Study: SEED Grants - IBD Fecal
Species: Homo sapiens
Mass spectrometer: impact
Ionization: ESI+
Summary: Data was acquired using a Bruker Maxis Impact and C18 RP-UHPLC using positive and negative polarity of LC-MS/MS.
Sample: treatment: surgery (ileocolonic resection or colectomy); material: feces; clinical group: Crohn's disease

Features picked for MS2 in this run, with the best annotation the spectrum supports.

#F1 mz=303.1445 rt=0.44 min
(212.113,67) (157.075,59) (156.074,226) [C6H10N3O2+] (143.118,63) (141.063,49) (120.078,60) [C8H10N+] (111.074,99) (110.070,999) [C5H8N3+] (93.045,93) [C5H5N2+] (83.061,128)
Interpretation: Ion C15H19N4O3+, likely [M+H]+ of C15H18N4O3; structure open. Class: Carboxylic acids and derivatives. (p = 0.93).
Possible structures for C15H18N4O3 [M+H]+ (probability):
- Histidinyl-Phenylalanine, NC(Cc1cnc[nH]1)C(=O)NC(Cc1ccccc1)C(=O)O (0.10)
- other (0.90)

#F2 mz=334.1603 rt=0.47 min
(201.121,105) [C9H17N2O3+] (187.142,53) [C9H19N2O2+] (174.129,98) (173.126,999) [C8H17N2O2+] (110.070,61) [C5H8N3+] (86.098,188)
Interpretation: Ion C13H24N3O7+, likely [M+H]+ of C13H23N3O7; structure open. Class: Polypeptides. (p = 0.99)

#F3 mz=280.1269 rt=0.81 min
(246.071,98) (221.090,115) [C11H13N2O3+] (201.072,175) (200.069,999) [C12H10NO2+] (182.058,420) [C12H8NO+] (176.089,81) (175.084,931) [C10H11N2O+] (173.076,51) (172.074,292) [C11H10NO+] (166.085,157) [C9H12NO2+] (157.063,165) [C11H9O+] (147.093,115) (145.061,58) (144.081,48) (131.048,118) [C9H7O+] (130.065,136) (120.079,493) [C8H10N+] (107.048,110) [C7H7O+] (103.053,182) [C8H7+] (92.056,71) (91.054,324) [C7H7+] (87.055,67) [C3H7N2O+]
Interpretation: [M+H]+ of C13H17N3O4. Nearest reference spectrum asparaginyl-phenylalanine, NC(=O)CC(N)C(=O)NC(Cc1ccccc1)C(=O)O; the fit is partial, so an isomer is as likely. (Organic acids and derivatives / Carboxylic acids and derivatives)

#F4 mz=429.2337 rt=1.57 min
(330.163,94) [C14H24N3O6+] (295.131,54) (225.125,39) (216.143,111) (215.136,999) [C10H19N2O3+] (213.085,54) [C9H13N2O4+] (187.105,55) [C8H15N2O3+] (185.089,98) [C8H13N2O3+] (169.130,44) (169.099,33) (70.067,135)
Interpretation: Ion C19H33N4O7+, likely [M+H]+ of C19H32N4O7; structure open. Class: Polypeptides. (p = 1.00).
Possible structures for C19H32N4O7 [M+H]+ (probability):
- CC(C)C(N)C(=O)NC(CC(=O)O)C(=O)N1CCCC1C(=O)NC(C(=O)O)C(C)C (in silico) (0.16)
- other (0.84)

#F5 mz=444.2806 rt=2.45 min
(345.214,39) (271.191,30) (270.180,65) [C13H24N3O3+] (256.122,33) (247.143,32) (246.145,252) (228.131,37) (201.121,47) [C9H17N2O3+] (200.144,123) (199.142,581) [C10H19N2O2+] (176.110,41) (175.105,496) (172.149,99) (171.148,999) [C9H19N2O+] (171.112,87) [C8H15N2O2+] (143.118,64) (129.101,109) [C6H13N2O+] (118.086,181) [C5H12NO2+] (73.086,31) (72.082,182)
Interpretation: Ion C20H38N5O6+, likely [M+H]+ of C20H37N5O6; structure open. Class: Polypeptides. (p = 0.95).
Possible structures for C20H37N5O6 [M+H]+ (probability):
- CC(NC(=O)C(NC(=O)C(N)C(C)C)C(C)C)C(=O)NCC(=O)NC(C(=O)O)C(C)C (in silico) (0.21)
- other (0.79)

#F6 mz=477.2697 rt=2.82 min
(362.208,27) (280.139,47) (279.133,375) [C14H19N2O4+] (262.103,27) (235.143,64) [C13H19N2O2+] (199.142,342) [C10H19N2O2+] (172.150,80) (171.147,478) [C9H19N2O+] (147.041,44) (137.076,109) (136.074,999) [C8H10NO+] (129.099,29) (116.070,346) [C5H10NO2+] (91.054,28) (72.081,90) [C4H10N+] (70.067,28)
Interpretation: Ion C24H37N4O6+, likely [M+H]+ of C24H36N4O6; structure open. (p = 1.00).
Possible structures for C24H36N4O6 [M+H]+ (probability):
- CC(C)C(N)C(=O)NC(C(=O)NC(Cc1ccc(O)cc1)C(=O)N1CCCC1C(=O)O)C(C)C (in silico) (0.22)
- other (0.78)

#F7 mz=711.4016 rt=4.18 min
(687.368,62) (551.304,76) (499.242,86) (425.310,128) (418.217,93) (417.715,139) (397.320,69) (390.240,77) (327.247,114) (326.243,479) (312.227,73) (284.136,101) (277.155,93) (235.142,65) (228.177,151) (227.173,999) (213.157,98) (200.180,123) (199.179,585) [C11H23N2O+] (171.145,137) (136.074,152) (86.097,144) [C5H12N+]
Interpretation: Best formula C39H48F2N10O as [M+H]+; not identified further.

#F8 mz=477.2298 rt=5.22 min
(465.252,37) (447.230,22) (355.260,36) (268.161,25) (267.154,231) (266.152,999) [C18H20NO+ (piece *CCC(C(=O)N(C)C)(c1ccccc1)c1ccccc1)] (210.125,100)
Interpretation: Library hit: Loperamide; C29H33ClN2O2; [M+H]+; CN(C)C(=O)C(CCN1CCC(O)(c2ccc(Cl)cc2)CC1)(c1ccccc1)c1ccccc1. Belongs to Benzene and substituted derivatives.
